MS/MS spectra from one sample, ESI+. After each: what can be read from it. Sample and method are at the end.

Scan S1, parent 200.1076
109.0519 : 100 (C6H7NO+•)
200.1078 : 28 (C13H14NO+ (precursor))
108.0451 : 17 (C6H6NO+ loss of C7H8)
106.0656 : 13 (C7H8N+ loss of C6H6O)
185.0842 : 11 (C12H11NO+•)
107.0736 : 11 (C7H9N+•)
110.0526 : 5
Assignment: Ion C13H14NO+, likely [M+H]+ of C13H13NO; structure open. RT 5.6 min.

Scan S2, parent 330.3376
330.3371 : 100 (C20H44NO2+ (precursor))
312.3278 : 10 (C20H42NO+ loss of H2O)
149.0598 : 9
106.0862 : 5
286.3078 : 3
88.0764 : 3
105.0340 : 2
313.3318 : 2
Assignment: Composition C20H44NO2+; not identified further. RT 7.1 min.

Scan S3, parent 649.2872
474.1678 : 100
599.2523 : 81 (C33H35N4O7+ loss of CH6O2)
475.1727 : 77 (C23H27N2O9+ loss of C11H14N2)
600.2554 : 45 (C33H36N4O7+•)
297.1237 : 39 (C17H17N2O3+)
303.1341 : 38 (C16H19N2O4+)
476.1768 : 36
337.1070 : 35
285.1222 : 28 (C16H17N2O3+)
204.0664 : 20 (C11H10NO3+)
581.2411 : 17 (C33H33N4O6+ loss of CH8O3)
416.1571 : 13 (C21H24N2O7+•)
457.1604 : 13 (C23H25N2O8+ loss of C11H16N2O)
433.1645 : 13 (C26H25O6+)
434.1731 : 11
456.1593 : 10 (C31H22NO3+ loss of C3H19N3O6)
447.1797 : 10 (C27H27O6+)
298.1268 : 10
Assignment: Ion C34H41N4O9+, likely [M+H]+ of C34H40N4O9; structure open. Class: Tetrapyrroles and derivatives. RT 4.8 min.

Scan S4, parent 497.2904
161.0963 : 100 (C11H13O+)
191.1065 : 62 (C12H15O2+)
177.1272 : 53 (C12H17O+)
95.0489 : 48 (C6H7O+)
187.1125 : 44 (C13H15O+)
479.2842 : 40
159.1159 : 38
97.0647 : 37 (C6H9O+)
111.0802 : 33 (C7H11O+)
135.0802 : 33 (C9H11O+)
461.2686 : 31 (C30H37O4+ loss of 2 H2O)
297.1836 : 31 (C20H25O2+)
175.1130 : 29
137.0966 : 29 (C9H13O+)
341.2094 : 28 (C22H29O3+ loss of C8H12O3)
133.1010 : 28 (C10H13+)
163.1141 : 28
189.1267 : 27 (C13H17O+)
Assignment: Composition C30H41O6+; not identified further. RT 5.1 min.

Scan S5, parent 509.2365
289.0544 : 100
287.0380 : 45 (C9H12NaO9+)
509.2344 : 36 (C24H38NaO10+ (precursor))
290.0555 : 15
491.2274 : 15 (C24H36NaO9+ loss of H2O)
465.2464 : 14 (C23H38NaO8+ loss of CO2)
245.0610 : 13 (C17H9O2+)
492.2303 : 10
288.0399 : 9
271.0421 : 9 (C9H12NaO8+)
243.0473 : 7 (C8H12NaO7+)
447.2440 : 4
423.2303 : 4
Assignment: Ion C24H38NaO10+, likely [M+Na]+ of C24H38O10; structure open. RT 5.1 min.

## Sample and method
Source given for the study: food metagenome
Mass spectrometer: maXis
Study design: A large collection of diverse food and beverage samples analysed by untargeted LC-MS/MS under the Global FoodOmics protocol. The data are used to build a food chemical inventory and molecular family trees (Qemistree). There is no experimental intervention.
Preparation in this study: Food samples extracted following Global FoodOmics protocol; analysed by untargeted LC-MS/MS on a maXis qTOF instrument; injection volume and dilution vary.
Material: zucchini blossom
Method: dilution 1x
Study: GFOP - subsets - Qemistree
Keywords: food, global foodomics
